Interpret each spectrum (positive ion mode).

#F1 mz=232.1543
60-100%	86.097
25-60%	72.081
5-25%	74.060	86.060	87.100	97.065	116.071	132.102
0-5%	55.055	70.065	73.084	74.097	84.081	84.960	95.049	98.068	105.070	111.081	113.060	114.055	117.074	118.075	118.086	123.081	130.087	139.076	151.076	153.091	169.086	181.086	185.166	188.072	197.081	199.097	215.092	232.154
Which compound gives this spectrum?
Ion formula C11H22NO4+; adduct and structure open. tR 57 s.
Fragment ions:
  72.081: C4H10N+
  74.060: C3H8NO+
  86.060: C4H8NO+
  86.097: C5H12N+
  95.049: C6H7O+
  97.065: C6H9O+
  116.071: C5H10NO2+
  118.086: C5H12NO2+
  132.102: C6H14NO2+
  232.154: precursor

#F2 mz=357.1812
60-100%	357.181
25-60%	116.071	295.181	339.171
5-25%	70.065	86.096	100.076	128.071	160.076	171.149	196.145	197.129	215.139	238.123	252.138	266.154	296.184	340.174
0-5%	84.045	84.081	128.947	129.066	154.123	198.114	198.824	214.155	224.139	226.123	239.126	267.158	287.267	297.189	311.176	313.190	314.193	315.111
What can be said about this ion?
Ion C20H25N2O4+, likely [M+H]+ of C20H24N2O4; structure open. tR 102 s.
Fragment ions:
  70.065: C4H8N+
  84.045: C4H6NO+
  84.081: C5H10N+
  86.096: C5H12N+
  100.076: C5H10NO+
  116.071: C5H10NO2+
  128.071: C6H10NO2+
  129.066: C5H9N2O2+
  154.123: C9H16NO+
  160.076: C10H10NO+
  171.149: C9H19N2O+
  197.129: C10H17N2O2+
  215.139: C10H19N2O3+
  226.123: C15H16NO+
  238.123: C16H16NO+
  252.138: C17H18NO+
  266.154: C18H20NO+ (loss of C2H5NO3)
  295.181: C19H23N2O+ (loss of CH2O3)
  311.176: C19H23N2O2+ (loss of CH2O2)
  313.190: C19H25N2O2+ (loss of CO2)
  339.171: C20H23N2O3+ (loss of H2O)
  357.181: precursor

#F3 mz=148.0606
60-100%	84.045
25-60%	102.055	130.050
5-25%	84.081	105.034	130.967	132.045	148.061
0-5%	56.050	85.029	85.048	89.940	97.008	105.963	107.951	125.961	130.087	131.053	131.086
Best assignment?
glutamic acid, NC(CCC(=O)O)C(=O)O; C5H9NO4, [M+H]+. No standard was run. tR 74 s.
Possible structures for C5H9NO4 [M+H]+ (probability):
  glutamic acid, NC(CCC(=O)O)C(=O)O (91%)
  none of these (9%)
Fragment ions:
  56.050: C3H6N+ (loss of C2H4O4)
  84.045: C4H6NO+ (loss of CH2O2 + H2O)
  102.055: C4H8NO2+ (loss of CH2O2)
  130.050: C5H8NO3+ (loss of H2O)
  148.061: precursor

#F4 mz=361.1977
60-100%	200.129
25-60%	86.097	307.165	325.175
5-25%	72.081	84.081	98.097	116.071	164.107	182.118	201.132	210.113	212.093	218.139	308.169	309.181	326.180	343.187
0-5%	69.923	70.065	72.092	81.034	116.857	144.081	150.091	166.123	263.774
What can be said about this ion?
Ion C16H29N2O7+, likely [M+H]+ of C16H28N2O7; structure open. tR 90 s.
Fragment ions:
  70.065: C4H8N+
  72.081: C4H10N+
  81.034: C5H5O+
  84.081: C5H10N+
  86.097: C5H12N+
  98.097: C6H12N+
  116.071: C5H10NO2+
  164.107: C10H14NO+
  166.123: C10H16NO+
  182.118: C10H16NO2+
  200.129: C10H18NO3+
  210.113: C11H16NO3+
  212.093: C10H14NO4+
  218.139: C10H20NO4+
  307.165: C16H23N2O4+ (loss of 3 H2O)
  325.175: C16H25N2O5+ (loss of 2 H2O)
  343.187: C16H27N2O6+ (loss of H2O)

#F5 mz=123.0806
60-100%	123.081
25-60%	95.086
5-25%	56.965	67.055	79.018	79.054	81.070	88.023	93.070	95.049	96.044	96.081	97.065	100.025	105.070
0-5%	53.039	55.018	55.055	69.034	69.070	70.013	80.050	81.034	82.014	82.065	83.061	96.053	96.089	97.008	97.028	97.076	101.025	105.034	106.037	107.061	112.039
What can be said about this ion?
Ion formula C8H11O+; adduct and structure open. tR 107 s.
Fragment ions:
  53.039: C4H5+ (loss of C4H6O)
  55.018: C3H3O+ (loss of C5H8)
  55.055: C4H7+ (loss of C4H4O)
  67.055: C5H7+ (loss of C3H4O)
  69.034: C4H5O+ (loss of C4H6)
  69.070: C5H9+ (loss of C3H2O)
  79.018: C5H3O+ (loss of C3H8)
  79.054: C6H7+ (loss of C2H4O)
  81.034: C5H5O+ (loss of C3H6)
  81.070: C6H9+ (loss of C2H2O)
  93.070: C7H9+ (loss of CH2O)
  95.049: C6H7O+ (loss of C2H4)
  95.086: C7H11+ (loss of CO)
  97.065: C6H9O+ (loss of C2H2)
  105.070: C8H9+ (loss of H2O)
  123.081: precursor

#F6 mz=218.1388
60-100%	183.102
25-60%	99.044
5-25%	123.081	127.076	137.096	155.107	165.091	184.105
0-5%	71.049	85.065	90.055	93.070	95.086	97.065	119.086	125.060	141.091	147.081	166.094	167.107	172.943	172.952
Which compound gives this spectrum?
Ion C10H20NO4+, likely [M+NH4]+ of C10H16O4; structure open. tR 93 s.
Possible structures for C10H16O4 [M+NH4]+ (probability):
  6,9-dioxo-decanoic acid, CC(=O)CCC(=O)CCCCC(=O)O (18%)
  none of these (82%)
Fragment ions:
  99.044: C5H7O2+
  123.081: C8H11O+ (loss of C2H9NO3)
  127.076: C7H11O2+ (loss of C3H9NO2)
  137.096: C9H13O+ (loss of CH7NO3)
  155.107: C9H15O2+ (loss of CH5NO2)
  165.091: C10H13O2+ (loss of 2 H2O + NH3)
  183.102: C10H15O3+ (loss of H2O + NH3)

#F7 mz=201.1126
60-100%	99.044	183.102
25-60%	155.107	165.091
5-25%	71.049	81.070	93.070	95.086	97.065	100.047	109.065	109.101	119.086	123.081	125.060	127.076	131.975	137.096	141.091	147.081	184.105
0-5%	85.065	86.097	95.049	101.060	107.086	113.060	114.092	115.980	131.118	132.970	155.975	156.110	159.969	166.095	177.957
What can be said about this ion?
Ion formula C10H17O4+; adduct and structure open. tR 96 s.
Fragment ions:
  71.049: C4H7O+
  81.070: C6H9+
  93.070: C7H9+
  95.049: C6H7O+
  95.086: C7H11+
  97.065: C6H9O+
  99.044: C5H7O2+
  109.065: C7H9O+ (loss of C3H8O3)
  109.101: C8H13+ (loss of C2H4O4)
  119.086: C9H11+ (loss of CH6O4)
  123.081: C8H11O+ (loss of C2H6O3)
  125.060: C7H9O2+ (loss of C3H8O2)
  127.076: C7H11O2+ (loss of C3H6O2)
  137.096: C9H13O+ (loss of CH2O2 + H2O)
  141.091: C8H13O2+ (loss of C2H4O2)
  147.081: C10H11O+ (loss of 3 H2O)
  155.107: C9H15O2+ (loss of CH2O2)
  165.091: C10H13O2+ (loss of 2 H2O)
  183.102: C10H15O3+ (loss of H2O)

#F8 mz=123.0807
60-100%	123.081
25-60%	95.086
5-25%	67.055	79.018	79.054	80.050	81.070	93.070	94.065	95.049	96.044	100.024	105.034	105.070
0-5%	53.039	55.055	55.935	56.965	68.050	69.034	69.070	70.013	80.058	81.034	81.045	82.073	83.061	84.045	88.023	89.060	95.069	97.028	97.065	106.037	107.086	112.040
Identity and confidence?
Ion formula C8H11O+; adduct and structure open. Possibly formed in the source. tR 85 s.
Fragment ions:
  53.039: C4H5+ (loss of C4H6O)
  55.055: C4H7+ (loss of C4H4O)
  67.055: C5H7+ (loss of C3H4O)
  69.034: C4H5O+ (loss of C4H6)
  69.070: C5H9+ (loss of C3H2O)
  79.018: C5H3O+ (loss of C3H8)
  79.054: C6H7+ (loss of C2H4O)
  81.034: C5H5O+ (loss of C3H6)
  81.070: C6H9+ (loss of C2H2O)
  93.070: C7H9+ (loss of CH2O)
  95.049: C6H7O+ (loss of C2H4)
  95.086: C7H11+ (loss of CO)
  97.065: C6H9O+ (loss of C2H2)
  105.070: C8H9+ (loss of H2O)
  123.081: precursor

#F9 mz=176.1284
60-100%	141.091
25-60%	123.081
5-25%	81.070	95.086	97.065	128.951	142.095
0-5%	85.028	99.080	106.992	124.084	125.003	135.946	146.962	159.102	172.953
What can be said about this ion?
Ion C8H18NO3+, likely [M+NH4]+ of C8H14O3; structure open. tR 87 s.
Possible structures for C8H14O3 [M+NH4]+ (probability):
  5-ethyl-5-[(1R)-1-hydroxyethyl]oxolan-2-one, CCC1(C(C)O)CCC(=O)O1 (5%)
  4-ethyl-5-oxohexanoic acid, CCC(CCC(=O)O)C(C)=O (5%)
  6-(1-hydroxyethyl)-5-methyloxan-2-one, CC(O)C1OC(=O)CCC1C (4%)
  none of these (86%)
Fragment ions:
  81.070: C6H9+ (loss of C2H9NO3)
  85.028: C4H5O2+ (loss of C4H13NO)
  95.086: C7H11+ (loss of CH7NO3)
  97.065: C6H9O+ (loss of C2H9NO2)
  123.081: C8H11O+ (loss of 2 H2O + NH3)
  141.091: C8H13O2+ (loss of H2O + NH3)

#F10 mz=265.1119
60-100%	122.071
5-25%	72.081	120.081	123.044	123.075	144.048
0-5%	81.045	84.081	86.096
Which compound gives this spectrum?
Ion formula C12H17N4OS+; adduct and structure open. Likely class: Diazines. tR 103 s.
Fragment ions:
  72.081: C4H10N+
  120.081: C8H10N+
  122.071: C6H8N3+
  144.048: C6H10NOS+

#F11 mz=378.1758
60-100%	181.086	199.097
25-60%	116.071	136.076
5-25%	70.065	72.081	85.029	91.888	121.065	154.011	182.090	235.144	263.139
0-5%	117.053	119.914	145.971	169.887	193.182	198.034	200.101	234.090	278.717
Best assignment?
Ion formula C16H28NO9+; adduct and structure open. tR 100 s.
Fragment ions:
  85.029: C4H5O2+
  121.065: C8H9O+
  181.086: C10H13O3+
  199.097: C10H15O4+

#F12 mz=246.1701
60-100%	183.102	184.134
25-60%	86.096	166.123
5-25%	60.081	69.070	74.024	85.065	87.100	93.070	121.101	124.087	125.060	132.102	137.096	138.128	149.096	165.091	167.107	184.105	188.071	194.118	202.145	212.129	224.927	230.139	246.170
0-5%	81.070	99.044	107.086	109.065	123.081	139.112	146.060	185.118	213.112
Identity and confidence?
Ion formula C12H24NO4+; adduct and structure open. tR 97 s.
Fragment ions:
  60.081: C3H10N+
  69.070: C5H9+
  74.024: C2H4NO2+
  81.070: C6H9+
  85.065: C5H9O+
  86.096: C5H12N+
  93.070: C7H9+
  107.086: C8H11+
  109.065: C7H9O+
  121.101: C9H13+
  123.081: C8H11O+
  125.060: C7H9O2+
  132.102: C6H14NO2+
  137.096: C9H13O+
  138.128: C9H16N+
  149.096: C10H13O+ (loss of C2H11NO3)
  165.091: C10H13O2+ (loss of C2H11NO2)
  166.123: C10H16NO+ (loss of C2H8O3)
  167.107: C10H15O2+ (loss of C2H9NO2)
  183.102: C10H15O3+ (loss of C2H9NO)
  184.134: C10H18NO2+ (loss of C2H6O2)
  185.118: C10H17O3+ (loss of C2H7NO)
  194.118: C11H16NO2+ (loss of CH8O2)
  202.145: C10H20NO3+ (loss of C2H4O)
  212.129: C11H18NO3+ (loss of CH6O)
  230.139: C11H20NO4+ (loss of CH4)
  246.170: precursor

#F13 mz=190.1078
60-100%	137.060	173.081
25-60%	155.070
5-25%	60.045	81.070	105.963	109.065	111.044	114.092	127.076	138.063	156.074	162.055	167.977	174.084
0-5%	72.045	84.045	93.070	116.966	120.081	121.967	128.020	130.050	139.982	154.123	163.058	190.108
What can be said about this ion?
Ion formula C8H16NO4+; adduct and structure open. tR 92 s.
Fragment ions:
  81.070: C6H9+
  109.065: C7H9O+ (loss of CH7NO3)
  111.044: C6H7O2+ (loss of C2H9NO2)
  127.076: C7H11O2+ (loss of CH5NO2)
  137.060: C8H9O2+ (loss of 2 H2O + NH3)
  155.070: C8H11O3+ (loss of H2O + NH3)
  173.081: C8H13O4+ (loss of NH3)
  190.108: precursor

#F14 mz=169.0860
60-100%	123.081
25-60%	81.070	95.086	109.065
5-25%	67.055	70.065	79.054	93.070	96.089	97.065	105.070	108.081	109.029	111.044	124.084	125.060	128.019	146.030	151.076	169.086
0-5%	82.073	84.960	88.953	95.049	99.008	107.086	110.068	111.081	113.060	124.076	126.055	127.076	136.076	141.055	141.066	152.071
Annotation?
Ion formula C9H13O3+; adduct and structure open. tR 104 s.
Fragment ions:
  67.055: C5H7+
  79.054: C6H7+ (loss of C3H6O3)
  81.070: C6H9+ (loss of C3H4O3)
  93.070: C7H9+ (loss of C2H4O3)
  95.049: C6H7O+ (loss of C3H6O2)
  95.086: C7H11+ (loss of C2H2O3)
  97.065: C6H9O+ (loss of C3H4O2)
  99.008: C4H3O3+ (loss of C5H10)
  105.070: C8H9+ (loss of CH2O2 + H2O)
  109.029: C6H5O2+ (loss of C3H8O)
  109.065: C7H9O+ (loss of C2H4O2)
  111.044: C6H7O2+ (loss of C3H6O)
  113.060: C6H9O2+ (loss of C3H4O)
  123.081: C8H11O+ (loss of CH2O2)
  125.060: C7H9O2+ (loss of C2H4O)
  141.055: C7H9O3+ (loss of C2H4)
  151.076: C9H11O2+ (loss of H2O)
  169.086: precursor

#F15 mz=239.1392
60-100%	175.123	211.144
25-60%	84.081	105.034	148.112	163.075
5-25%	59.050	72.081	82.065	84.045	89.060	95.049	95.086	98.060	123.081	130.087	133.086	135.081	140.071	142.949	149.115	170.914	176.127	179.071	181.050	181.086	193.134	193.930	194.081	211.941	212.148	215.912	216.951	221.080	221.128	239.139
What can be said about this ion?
Ion formula C12H19N2O3+; adduct and structure open. tR 85 s.
Fragment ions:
  59.050: C3H7O+
  72.081: C4H10N+
  82.065: C5H8N+
  84.045: C4H6NO+
  84.081: C5H10N+
  95.049: C6H7O+
  95.086: C7H11+
  98.060: C5H8NO+
  105.034: C7H5O+
  123.081: C8H11O+
  130.087: C6H12NO2+
  135.081: C9H11O+
  140.071: C7H10NO2+ (loss of C5H9NO)
  148.112: C10H14N+ (loss of C2H5NO3)
  163.075: C10H11O2+ (loss of C2H8N2O)
  175.123: C11H15N2+ (loss of CH2O2 + H2O)
  179.071: C10H11O3+ (loss of C2H8N2)
  181.086: C10H13O3+ (loss of C2H6N2)
  193.134: C11H17N2O+ (loss of CH2O2)
  194.081: C10H12NO3+ (loss of C2H7N)
  211.144: C11H19N2O2+ (loss of CO)
  221.128: C12H17N2O2+ (loss of H2O)
  239.139: precursor

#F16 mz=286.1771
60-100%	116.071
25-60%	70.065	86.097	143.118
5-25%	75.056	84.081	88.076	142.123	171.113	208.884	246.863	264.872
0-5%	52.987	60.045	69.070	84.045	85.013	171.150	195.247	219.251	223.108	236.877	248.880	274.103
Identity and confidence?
Ion C13H24N3O4+, likely [M+H]+ of C13H23N3O4; structure open. tR 104 s.
Possible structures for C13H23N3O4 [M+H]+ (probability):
  Ala-Val-Pro, CC(N)C(=O)NC(C(=O)N1CCCC1C(=O)O)C(C)C (51%)
  Val-Ala-Pro, CC(NC(=O)C(N)C(C)C)C(=O)N1CCCC1C(=O)O (4%)
  CC(C)CC(N)C(=O)NCC(=O)N1CCCC1C(=O)O (4%)
  none of these (41%)
Fragment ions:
  69.070: C5H9+
  70.065: C4H8N+
  75.056: C2H7N2O+
  84.081: C5H10N+
  86.097: C5H12N+
  88.076: C4H10NO+
  116.071: C5H10NO2+
  142.123: C8H16NO+
  143.118: C7H15N2O+
  171.113: C8H15N2O2+
  171.150: C9H19N2O+
  223.108: C11H15N2O3+ (loss of C2H9NO)

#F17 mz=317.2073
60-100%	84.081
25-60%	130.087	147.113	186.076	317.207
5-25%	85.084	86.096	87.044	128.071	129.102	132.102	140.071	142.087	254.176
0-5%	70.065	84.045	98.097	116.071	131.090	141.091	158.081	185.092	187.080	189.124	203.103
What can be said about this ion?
Ion C15H29N2O5+, likely [M+H]+ of C15H28N2O5; structure open. Likely class: Carboxylic acids and derivatives. tR 69 s.
Possible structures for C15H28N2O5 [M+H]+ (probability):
  9-[[(5S)-5-amino-5-carboxypentyl]amino]-9-oxononanoic acid, NC(CCCCNC(=O)CCCCCCCC(=O)O)C(=O)O (13%)
  9-[[(1S)-5-amino-1-carboxypentyl]amino]-9-oxononanoic acid, NCCCCC(NC(=O)CCCCCCCC(=O)O)C(=O)O (in silico) (4%)
  none of these (83%)
Fragment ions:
  84.081: C5H10N+
  86.096: C5H12N+
  87.044: C4H7O2+
  98.097: C6H12N+
  128.071: C6H10NO2+
  129.102: C6H13N2O+
  130.087: C6H12NO2+
  132.102: C6H14NO2+
  140.071: C7H10NO2+
  142.087: C7H12NO2+
  147.113: C6H15N2O2+
  186.076: C8H12NO4+
  254.176: C14H24NO3+ (loss of CH5NO2)
  317.207: precursor

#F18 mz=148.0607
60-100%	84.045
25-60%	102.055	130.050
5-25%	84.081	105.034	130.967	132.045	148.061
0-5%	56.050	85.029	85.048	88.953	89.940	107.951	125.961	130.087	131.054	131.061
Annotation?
glutamic acid, NC(CCC(=O)O)C(=O)O; C5H9NO4, [M+H]+. No standard was run. tR 62 s.
Possible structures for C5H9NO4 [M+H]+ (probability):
  glutamic acid, NC(CCC(=O)O)C(=O)O (92%)
  none of these (8%)
Fragment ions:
  84.045: C4H6NO+ (loss of CH2O2 + H2O)
  102.055: C4H8NO2+ (loss of CH2O2)
  130.050: C5H8NO3+ (loss of H2O)
  148.061: precursor
